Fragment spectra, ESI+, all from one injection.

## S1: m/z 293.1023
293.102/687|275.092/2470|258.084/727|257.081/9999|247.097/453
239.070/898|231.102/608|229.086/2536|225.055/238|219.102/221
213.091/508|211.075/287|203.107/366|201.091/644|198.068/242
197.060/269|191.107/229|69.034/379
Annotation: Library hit: Altenuene; C15H16O6; [M+H]+; COc1cc(O)c2c(c1)C1=CC(O)C(O)CC1(C)OC2=O. A positional isomer or stereoisomer could give the same spectrum. (Organoheterocyclic compounds > Benzopyrans). Retention 239 s.
Peak formulas, by exact mass: 191.107 C12H15O2+; 197.060 C13H9O2+ loss of C2H8O4; 201.091 C13H13O2+ loss of C2H4O4; 203.107 C13H15O2+ loss of C2H2O4; 211.075 C14H11O2+ loss of CH6O4; 213.091 C14H13O2+ loss of CH4O4; 219.102 C13H15O3+ loss of C2H2O3; 225.055 C14H9O3+ loss of CH8O3; 229.086 C14H13O3+ loss of CH2O2 + H2O; 231.102 C14H15O3+ loss of CH2O3; 239.070 C15H11O3+ loss of 3 H2O; 247.097 C14H15O4+ loss of CH2O2; 257.081 C15H13O4+ loss of 2 H2O; 275.092 C15H15O5+ loss of H2O; 293.102 C15H17O6+ (precursor)

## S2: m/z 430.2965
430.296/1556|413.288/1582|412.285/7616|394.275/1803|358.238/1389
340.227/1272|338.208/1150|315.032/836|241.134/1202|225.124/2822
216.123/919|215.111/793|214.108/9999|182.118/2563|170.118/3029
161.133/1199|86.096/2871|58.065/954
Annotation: [M+H]+ of C26H39NO4; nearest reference CCC(C)c1c(O)c(C(=O)C2C3C(C)CC(C)CC3C=CC2C2(C)OC2C)c(O)n1C, or a close isomer. Retention 253 s.
Peak formulas, by exact mass: 161.133 C12H17+; 170.118 C9H16NO2+; 182.118 C10H16NO2+; 214.108 C10H16NO4+; 340.227 C22H30NO2+ loss of C4H10O2; 358.238 C22H32NO3+ loss of C4H8O; 394.275 C26H36NO2+ loss of 2 H2O; 412.285 C26H38NO3+ loss of H2O; 430.296 C26H40NO4+ (precursor)

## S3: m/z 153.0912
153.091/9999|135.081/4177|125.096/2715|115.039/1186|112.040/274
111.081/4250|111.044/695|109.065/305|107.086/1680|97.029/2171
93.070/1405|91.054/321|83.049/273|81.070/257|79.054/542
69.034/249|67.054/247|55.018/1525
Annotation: The ion is C9H13O2+. Retention 242 s.
Peak formulas, by exact mass: 55.018 C3H3O+ loss of C6H10O; 67.054 C5H7+ loss of C4H6O2; 69.034 C4H5O+ loss of C5H8O; 79.054 C6H7+ loss of C3H6O2; 81.070 C6H9+ loss of C3H4O2; 83.049 C5H7O+ loss of C4H6O; 91.054 C7H7+ loss of C2H6O2; 93.070 C7H9+ loss of C2H4O2; 97.029 C5H5O2+ loss of C4H8; 107.086 C8H11+ loss of CH2O2; 109.065 C7H9O+ loss of C2H4O; 111.044 C6H7O2+ loss of C3H6; 111.081 C7H11O+ loss of C2H2O; 125.096 C8H13O+ loss of CO; 135.081 C9H11O+ loss of H2O; 153.091 C9H13O2+ (precursor)

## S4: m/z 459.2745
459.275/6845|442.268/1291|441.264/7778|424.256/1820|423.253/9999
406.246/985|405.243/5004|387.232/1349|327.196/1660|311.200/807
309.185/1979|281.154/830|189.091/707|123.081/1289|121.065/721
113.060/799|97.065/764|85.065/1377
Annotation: The ion is C27H39O6+. Likely class: Steroids and steroid derivatives. Retention 226 s.
Peak formulas, by exact mass: 85.065 C5H9O+; 97.065 C6H9O+; 113.060 C6H9O2+; 121.065 C8H9O+; 123.081 C8H11O+; 189.091 C12H13O2+; 281.154 C19H21O2+; 309.185 C21H25O2+; 311.200 C21H27O2+; 327.196 C21H27O3+; 387.232 C27H31O2+ loss of H8O4; 405.243 C27H33O3+ loss of 3 H2O; 423.253 C27H35O4+ loss of 2 H2O; 441.264 C27H37O5+ loss of H2O; 459.275 C27H39O6+ (precursor)

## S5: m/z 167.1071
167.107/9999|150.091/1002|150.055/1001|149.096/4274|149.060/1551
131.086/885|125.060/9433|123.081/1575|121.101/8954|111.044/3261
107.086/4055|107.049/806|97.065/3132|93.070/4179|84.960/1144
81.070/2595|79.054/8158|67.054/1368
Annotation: The ion is C10H15O2+. Retention 246 s.
Peak formulas, by exact mass: 67.054 C5H7+; 79.054 C6H7+ loss of C4H8O2; 81.070 C6H9+ loss of C4H6O2; 93.070 C7H9+ loss of C3H6O2; 97.065 C6H9O+ loss of C4H6O; 107.049 C7H7O+ loss of C3H8O; 107.086 C8H11+ loss of C2H4O2; 111.044 C6H7O2+ loss of C4H8; 121.101 C9H13+ loss of CH2O2; 123.081 C8H11O+ loss of C2H4O; 125.060 C7H9O2+ loss of C3H6; 131.086 C10H11+ loss of 2 H2O; 149.096 C10H13O+ loss of H2O; 167.107 C10H15O2+ (precursor)

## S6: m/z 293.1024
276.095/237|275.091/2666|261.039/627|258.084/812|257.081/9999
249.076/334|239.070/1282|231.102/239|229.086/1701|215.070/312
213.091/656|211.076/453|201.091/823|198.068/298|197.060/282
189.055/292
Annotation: Altenuene, C15H16O6, [M+H]+, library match (level 2). SMILES COc1cc(O)c2c(c1)C1=CC(O)C(O)CC1(C)OC2=O. Class: Organoheterocyclic compounds > Benzopyrans. Retention 229 s.
Peak formulas, by exact mass: 197.060 C13H9O2+ loss of C2H8O4; 201.091 C13H13O2+ loss of C2H4O4; 211.076 C14H11O2+ loss of CH6O4; 213.091 C14H13O2+ loss of CH4O4; 215.070 C13H11O3+ loss of C2H6O3; 229.086 C14H13O3+ loss of CH2O2 + H2O; 231.102 C14H15O3+ loss of CH2O3; 239.070 C15H11O3+ loss of 3 H2O; 257.081 C15H13O4+ loss of 2 H2O; 275.091 C15H15O5+ loss of H2O

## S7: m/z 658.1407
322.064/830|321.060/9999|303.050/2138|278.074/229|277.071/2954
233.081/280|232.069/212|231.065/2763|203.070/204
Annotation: The ion is C30H28NO16+. Another ion of the same compound would help confirm this. Retention 225 s.
Peak formulas, by exact mass: 231.065 C13H11O4+; 277.071 C14H13O6+; 303.050 C15H11O7+; 321.060 C15H13O8+

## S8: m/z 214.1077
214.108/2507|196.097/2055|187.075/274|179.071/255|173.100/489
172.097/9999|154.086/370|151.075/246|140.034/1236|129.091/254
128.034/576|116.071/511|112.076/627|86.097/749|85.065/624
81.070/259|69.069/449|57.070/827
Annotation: Ion C10H16NO4+, likely [M+H]+ of C10H15NO4; structure open. Retention 222 s.
Peak formulas, by exact mass: 57.070 C4H9+; 69.069 C5H9+; 85.065 C5H9O+; 86.097 C5H12N+; 112.076 C6H10NO+; 116.071 C5H10NO2+ loss of C5H6O2; 128.034 C5H6NO3+ loss of C5H10O; 140.034 C6H6NO3+ loss of C4H10O; 172.097 C8H14NO3+ loss of C2H2O; 196.097 C10H14NO3+ loss of H2O; 214.108 C10H16NO4+ (precursor)

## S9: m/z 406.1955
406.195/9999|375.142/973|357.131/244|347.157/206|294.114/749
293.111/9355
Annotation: No annotation. Retention 251 s.

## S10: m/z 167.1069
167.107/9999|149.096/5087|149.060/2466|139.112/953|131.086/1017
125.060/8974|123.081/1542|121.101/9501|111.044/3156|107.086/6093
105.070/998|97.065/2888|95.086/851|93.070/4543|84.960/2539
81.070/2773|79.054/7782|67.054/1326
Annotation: The ion is C10H15O2+. Retention 225 s.
Peak formulas, by exact mass: 67.054 C5H7+; 79.054 C6H7+ loss of C4H8O2; 81.070 C6H9+ loss of C4H6O2; 93.070 C7H9+ loss of C3H6O2; 95.086 C7H11+ loss of C3H4O2; 97.065 C6H9O+ loss of C4H6O; 105.070 C8H9+ loss of C2H6O2; 107.086 C8H11+ loss of C2H4O2; 111.044 C6H7O2+ loss of C4H8; 121.101 C9H13+ loss of CH2O2; 123.081 C8H11O+ loss of C2H4O; 125.060 C7H9O2+ loss of C3H6; 131.086 C10H11+ loss of 2 H2O; 139.112 C9H15O+ loss of CO; 149.096 C10H13O+ loss of H2O; 167.107 C10H15O2+ (precursor)

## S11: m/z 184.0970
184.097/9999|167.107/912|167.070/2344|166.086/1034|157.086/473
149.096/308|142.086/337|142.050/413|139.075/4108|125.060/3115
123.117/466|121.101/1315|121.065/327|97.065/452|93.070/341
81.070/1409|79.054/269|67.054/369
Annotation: Ion C9H14NO3+, likely [M+H]+ of C9H13NO3; structure open. Retention 247 s.
Ranked candidates for C9H13NO3 [M+H]+: 3-Aipta, CC(=O)C1=C(O)C(C(C)C)NC1=O, p=0.15; none of these, p=0.85
Peak formulas, by exact mass: 67.054 C5H7+; 79.054 C6H7+; 81.070 C6H9+; 93.070 C7H9+ loss of C2H5NO3; 97.065 C6H9O+ loss of C3H5NO2; 121.065 C8H9O+ loss of CH5NO2; 125.060 C7H9O2+ loss of C2H5NO; 139.075 C8H11O2+ loss of CH3NO; 142.050 C6H8NO3+ loss of C3H6; 142.086 C7H12NO2+ loss of C2H2O; 157.086 C8H13O3+ loss of HCN; 166.086 C9H12NO2+ loss of H2O; 167.070 C9H11O3+ loss of NH3; 184.097 C9H14NO3+ (precursor)

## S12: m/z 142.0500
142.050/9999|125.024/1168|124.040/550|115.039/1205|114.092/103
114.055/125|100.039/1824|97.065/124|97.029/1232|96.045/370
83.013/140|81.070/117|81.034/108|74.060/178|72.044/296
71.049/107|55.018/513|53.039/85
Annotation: Ion C6H8NO3+, likely [M+H]+ of C6H7NO3; structure open. Retention 252 s.
Ranked candidates for C6H7NO3 [M+H]+: azepane-2,4,5-trione, O=C1CC(=O)C(=O)CCN1, p=0.06; 4-acetyl-3-hydroxy-1,2-dihydropyrrol-5-one, CC(=O)C1=C(O)CNC1=O, p=0.04; 4-hydroxy-6-oxo-2,3-dihydro-1H-pyridine-5-carbaldehyde, O=CC1=C(O)CCNC1=O, p=0.03; 3-acetyl-4-hydroxy-1,2-dihydropyrrol-5-one, CC(=O)C1=C(O)C(=O)NC1, p=0.03; none of these, p=0.84
Peak formulas, by exact mass: 53.039 C4H5+ loss of C2H3NO3; 55.018 C3H3O+ loss of C3H5NO2; 71.049 C4H7O+ loss of C2HNO2; 72.044 C3H6NO+ loss of C3H2O2; 81.034 C5H5O+ loss of CH3NO2; 83.013 C4H3O2+ loss of C2H5NO; 96.045 C5H6NO+ loss of CH2O2; 97.029 C5H5O2+ loss of CH3NO; 100.039 C4H6NO2+ loss of C2H2O; 114.055 C5H8NO2+ loss of CO; 115.039 C5H7O3+ loss of HCN; 124.040 C6H6NO2+ loss of H2O; 125.024 C6H5O3+ loss of NH3; 142.050 C6H8NO3+ (precursor)

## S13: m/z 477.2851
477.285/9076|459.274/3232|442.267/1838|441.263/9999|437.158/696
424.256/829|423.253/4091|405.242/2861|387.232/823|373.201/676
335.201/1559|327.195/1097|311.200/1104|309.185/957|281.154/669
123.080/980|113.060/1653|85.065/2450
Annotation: The ion is C27H41O7+. Retention 235 s.
Peak formulas, by exact mass: 85.065 C5H9O+; 113.060 C6H9O2+; 123.080 C8H11O+; 311.200 C21H27O2+; 327.195 C21H27O3+; 373.201 C22H29O5+; 387.232 C27H31O2+ loss of H10O5; 405.242 C27H33O3+ loss of H8O4; 423.253 C27H35O4+ loss of 3 H2O; 441.263 C27H37O5+ loss of 2 H2O; 459.274 C27H39O6+ loss of H2O; 477.285 C27H41O7+ (precursor)

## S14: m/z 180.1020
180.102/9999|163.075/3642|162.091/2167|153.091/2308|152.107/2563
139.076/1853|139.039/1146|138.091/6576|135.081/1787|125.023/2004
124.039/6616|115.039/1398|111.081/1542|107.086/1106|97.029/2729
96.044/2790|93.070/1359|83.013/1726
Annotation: Best ion formula, uncertain: C10H14NO2+. Retention 233 s.
Peak formulas, by exact mass: 83.013 C4H3O2+ loss of C6H11N; 93.070 C7H9+ loss of C3H5NO2; 96.044 C5H6NO+ loss of C5H8O; 97.029 C5H5O2+ loss of C5H9N; 107.086 C8H11+ loss of C2H3NO2; 111.081 C7H11O+ loss of C3H3NO; 124.039 C6H6NO2+ loss of C4H8; 135.081 C9H11O+ loss of CH3NO; 138.091 C8H12NO+ loss of C2H2O; 139.076 C8H11O2+ loss of C2H3N; 152.107 C9H14NO+ loss of CO; 153.091 C9H13O2+ loss of HCN; 162.091 C10H12NO+ loss of H2O; 163.075 C10H11O2+ loss of NH3; 180.102 C10H14NO2+ (precursor)

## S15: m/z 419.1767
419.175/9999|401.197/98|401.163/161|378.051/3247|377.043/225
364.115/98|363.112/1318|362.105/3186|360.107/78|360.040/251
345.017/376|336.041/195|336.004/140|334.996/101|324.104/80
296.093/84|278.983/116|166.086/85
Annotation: No confident match or formula. Retention 223 s.

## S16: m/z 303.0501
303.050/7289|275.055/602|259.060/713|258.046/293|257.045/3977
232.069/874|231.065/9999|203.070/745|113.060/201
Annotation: The ion is C15H11O7+. Retention 222 s.
Peak formulas, by exact mass: 203.070 C12H11O3+ loss of C3O4; 231.065 C13H11O4+ loss of C2O3; 257.045 C14H9O5+ loss of CH2O2; 259.060 C14H11O5+ loss of CO2; 275.055 C14H11O6+ loss of CO; 303.050 C15H11O7+ (precursor)

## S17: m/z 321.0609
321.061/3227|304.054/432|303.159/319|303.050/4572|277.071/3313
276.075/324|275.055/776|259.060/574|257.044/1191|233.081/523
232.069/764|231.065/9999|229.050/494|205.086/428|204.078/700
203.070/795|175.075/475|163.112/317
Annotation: Level 3: C15H12O8 | [M+H]+ | alternarian acid or isomer | COc1cc(O)c(C(=O)O)c(-c2c(C)cc(C(=O)O)oc2=O)c1. Belongs to Benzenoids / Benzene and substituted derivatives. Retention 241 s.
Peak formulas, by exact mass: 231.065 C13H11O4+ loss of C2H2O4; 257.044 C14H9O5+ loss of CH2O2 + H2O; 259.060 C14H11O5+ loss of CH2O3; 275.055 C14H11O6+ loss of CH2O2; 277.071 C14H13O6+ loss of CO2; 303.050 C15H11O7+ loss of H2O; 321.061 C15H13O8+ (precursor)

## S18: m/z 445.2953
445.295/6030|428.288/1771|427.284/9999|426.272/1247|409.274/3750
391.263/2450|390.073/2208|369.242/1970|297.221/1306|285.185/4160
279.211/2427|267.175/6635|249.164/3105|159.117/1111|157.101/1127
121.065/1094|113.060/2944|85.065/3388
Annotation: The ion is C27H41O5+. Likely class: Steroids and steroid derivatives. Retention 256 s.
Peak formulas, by exact mass: 85.065 C5H9O+; 113.060 C6H9O2+; 121.065 C8H9O+; 157.101 C12H13+; 159.117 C12H15+; 267.175 C19H23O+; 279.211 C21H27+; 285.185 C19H25O2+; 297.221 C21H29O+; 369.242 C24H33O3+ loss of C3H8O2; 391.263 C27H35O2+ loss of 3 H2O; 409.274 C27H37O3+ loss of 2 H2O; 427.284 C27H39O4+ loss of H2O; 445.295 C27H41O5+ (precursor)

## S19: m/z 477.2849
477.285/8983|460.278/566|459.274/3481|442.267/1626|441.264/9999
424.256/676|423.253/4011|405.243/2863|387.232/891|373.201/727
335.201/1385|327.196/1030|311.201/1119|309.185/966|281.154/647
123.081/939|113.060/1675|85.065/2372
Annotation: The ion is C27H41O7+. Retention 256 s.
Peak formulas, by exact mass: 85.065 C5H9O+; 113.060 C6H9O2+; 123.081 C8H11O+; 311.201 C21H27O2+; 327.196 C21H27O3+; 373.201 C22H29O5+; 387.232 C27H31O2+ loss of H10O5; 405.243 C27H33O3+ loss of H8O4; 423.253 C27H35O4+ loss of 3 H2O; 441.264 C27H37O5+ loss of 2 H2O; 459.274 C27H39O6+ loss of H2O; 477.285 C27H41O7+ (precursor)

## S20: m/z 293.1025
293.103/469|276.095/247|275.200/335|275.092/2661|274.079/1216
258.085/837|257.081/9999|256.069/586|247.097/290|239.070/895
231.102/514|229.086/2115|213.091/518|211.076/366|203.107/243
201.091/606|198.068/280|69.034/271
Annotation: Neutral formula C15H16O6 ([M+H]+); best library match Altenuene, SMILES COc1cc(O)c2c(c1)C1=CC(O)C(O)CC1(C)OC2=O. (Organoheterocyclic compounds > Benzopyrans). Retention 249 s.
Peak formulas, by exact mass: 201.091 C13H13O2+ loss of C2H4O4; 203.107 C13H15O2+ loss of C2H2O4; 211.076 C14H11O2+ loss of CH6O4; 213.091 C14H13O2+ loss of CH4O4; 229.086 C14H13O3+ loss of CH2O2 + H2O; 231.102 C14H15O3+ loss of CH2O3; 239.070 C15H11O3+ loss of 3 H2O; 247.097 C14H15O4+ loss of CH2O2; 257.081 C15H13O4+ loss of 2 H2O; 275.092 C15H15O5+ loss of H2O; 293.103 C15H17O6+ (precursor)

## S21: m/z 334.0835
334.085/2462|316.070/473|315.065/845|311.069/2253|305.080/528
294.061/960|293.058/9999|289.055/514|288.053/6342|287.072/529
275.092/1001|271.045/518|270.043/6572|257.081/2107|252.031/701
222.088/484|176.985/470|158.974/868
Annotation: Not annotated. Retention 234 s.

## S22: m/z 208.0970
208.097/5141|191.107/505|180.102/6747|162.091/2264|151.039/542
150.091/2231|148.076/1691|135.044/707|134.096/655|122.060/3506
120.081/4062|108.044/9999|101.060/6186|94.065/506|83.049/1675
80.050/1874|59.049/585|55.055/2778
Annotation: The ion is C11H14NO3+. Retention 233 s.
Peak formulas, by exact mass: 55.055 C4H7+; 59.049 C3H7O+; 80.050 C5H6N+; 83.049 C5H7O+; 94.065 C6H8N+; 101.060 C5H9O2+; 108.044 C6H6NO+; 120.081 C8H10N+ loss of C3H4O3; 122.060 C7H8NO+ loss of C4H6O2; 134.096 C9H12N+ loss of C2H2O3; 135.044 C8H7O2+ loss of C3H7NO; 148.076 C9H10NO+ loss of C2H4O2; 150.091 C9H12NO+ loss of C2H2O2; 151.039 C8H7O3+ loss of C3H7N; 162.091 C10H12NO+ loss of CH2O2; 180.102 C10H14NO2+ loss of CO; 208.097 C11H14NO3+ (precursor)

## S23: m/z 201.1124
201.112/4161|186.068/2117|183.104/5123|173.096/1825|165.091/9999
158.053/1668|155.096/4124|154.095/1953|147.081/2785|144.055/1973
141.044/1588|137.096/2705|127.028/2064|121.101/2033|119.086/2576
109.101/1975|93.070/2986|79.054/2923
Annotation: Ion C10H17O4+, likely [M+H]+ of C10H16O4; structure open. Retention 232 s.
Peak formulas, by exact mass: 79.054 C6H7+; 93.070 C7H9+; 109.101 C8H13+ loss of C2H4O4; 119.086 C9H11+ loss of CH6O4; 121.101 C9H13+ loss of CH4O4; 137.096 C9H13O+ loss of CH2O2 + H2O; 147.081 C10H11O+ loss of 3 H2O; 165.091 C10H13O2+ loss of 2 H2O; 201.112 C10H17O4+ (precursor)

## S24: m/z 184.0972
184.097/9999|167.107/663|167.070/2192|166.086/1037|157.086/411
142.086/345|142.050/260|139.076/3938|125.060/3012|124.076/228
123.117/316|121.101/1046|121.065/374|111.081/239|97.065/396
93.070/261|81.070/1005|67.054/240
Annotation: The ion is C9H14NO3+. Retention 226 s.
Peak formulas, by exact mass: 67.054 C5H7+; 81.070 C6H9+; 93.070 C7H9+ loss of C2H5NO3; 97.065 C6H9O+ loss of C3H5NO2; 111.081 C7H11O+ loss of C2H3NO2; 121.065 C8H9O+ loss of CH5NO2; 124.076 C7H10NO+ loss of C2H4O2; 125.060 C7H9O2+ loss of C2H5NO; 139.076 C8H11O2+ loss of CH3NO; 142.050 C6H8NO3+ loss of C3H6; 142.086 C7H12NO2+ loss of C2H2O; 157.086 C8H13O3+ loss of HCN; 166.086 C9H12NO2+ loss of H2O; 167.070 C9H11O3+ loss of NH3; 184.097 C9H14NO3+ (precursor)

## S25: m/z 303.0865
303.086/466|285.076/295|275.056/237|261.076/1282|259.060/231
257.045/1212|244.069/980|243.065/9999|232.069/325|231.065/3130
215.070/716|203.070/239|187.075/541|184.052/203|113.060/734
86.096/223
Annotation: The ion is C16H15O6+. Retention 255 s.
Peak formulas, by exact mass: 113.060 C6H9O2+; 187.075 C12H11O2+; 215.070 C13H11O3+ loss of C3H4O3; 231.065 C13H11O4+ loss of C3H4O2; 243.065 C14H11O4+ loss of C2H4O2; 257.045 C14H9O5+ loss of C2H6O; 261.076 C14H13O5+ loss of C2H2O; 303.086 C16H15O6+ (precursor)

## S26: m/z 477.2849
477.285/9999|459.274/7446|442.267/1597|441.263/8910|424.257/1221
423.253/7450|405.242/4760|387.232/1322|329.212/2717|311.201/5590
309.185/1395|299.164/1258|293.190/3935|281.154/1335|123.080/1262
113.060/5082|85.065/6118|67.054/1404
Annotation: The ion is C27H41O7+. Retention 224 s.
Peak formulas, by exact mass: 67.054 C5H7+; 85.065 C5H9O+; 113.060 C6H9O2+; 123.080 C8H11O+; 299.164 C19H23O3+; 311.201 C21H27O2+; 329.212 C21H29O3+; 387.232 C27H31O2+ loss of H10O5; 405.242 C27H33O3+ loss of H8O4; 423.253 C27H35O4+ loss of 3 H2O; 441.263 C27H37O5+ loss of 2 H2O; 459.274 C27H39O6+ loss of H2O; 477.285 C27H41O7+ (precursor)

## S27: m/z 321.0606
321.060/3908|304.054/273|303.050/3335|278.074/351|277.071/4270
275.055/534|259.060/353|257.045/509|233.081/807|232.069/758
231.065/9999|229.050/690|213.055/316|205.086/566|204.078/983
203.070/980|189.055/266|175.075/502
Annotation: Formula C15H12O8, ion [M+H]+. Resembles alternarian acid (COc1cc(O)c(C(=O)O)c(-c2c(C)cc(C(=O)O)oc2=O)c1) but not peak for peak; possibly an isomer. Belongs to Benzene and substituted derivatives. Retention 227 s.
Peak formulas, by exact mass: 231.065 C13H11O4+ loss of C2H2O4; 257.045 C14H9O5+ loss of CH2O2 + H2O; 259.060 C14H11O5+ loss of CH2O3; 275.055 C14H11O6+ loss of CH2O2; 277.071 C14H13O6+ loss of CO2; 303.050 C15H11O7+ loss of H2O; 321.060 C15H13O8+ (precursor)

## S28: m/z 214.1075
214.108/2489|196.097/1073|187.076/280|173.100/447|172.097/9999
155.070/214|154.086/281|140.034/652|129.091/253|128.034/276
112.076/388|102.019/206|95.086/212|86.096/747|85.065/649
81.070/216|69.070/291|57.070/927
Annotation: The ion is C10H16NO4+. Retention 255 s.
Peak formulas, by exact mass: 57.070 C4H9+; 85.065 C5H9O+; 86.096 C5H12N+; 140.034 C6H6NO3+ loss of C4H10O; 172.097 C8H14NO3+ loss of C2H2O; 196.097 C10H14NO3+ loss of H2O; 214.108 C10H16NO4+ (precursor)

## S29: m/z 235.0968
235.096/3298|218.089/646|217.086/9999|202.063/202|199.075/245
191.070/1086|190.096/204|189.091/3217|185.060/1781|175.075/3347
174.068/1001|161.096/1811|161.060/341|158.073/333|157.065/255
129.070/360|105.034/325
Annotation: Ion C13H15O4+, likely [M+H]+ of C13H14O4; structure open. Retention 223 s.
Peak formulas, by exact mass: 161.096 C11H13O+ loss of C2H2O3; 174.068 C11H10O2+•; 175.075 C11H11O2+ loss of C2H4O2; 185.060 C12H9O2+ loss of CH6O2; 189.091 C12H13O2+ loss of CH2O2; 191.070 C11H11O3+ loss of C2H4O; 217.086 C13H13O3+ loss of H2O; 235.096 C13H15O4+ (precursor)

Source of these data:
Sample origin: Alternaria
Mass spectrometer: Q Exactive
Time: 3 weeks
Extract: ethyl acetate
Material: fungal culture extract
Method: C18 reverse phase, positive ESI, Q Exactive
Data set: Chemical and Genetic Fungal Diversity
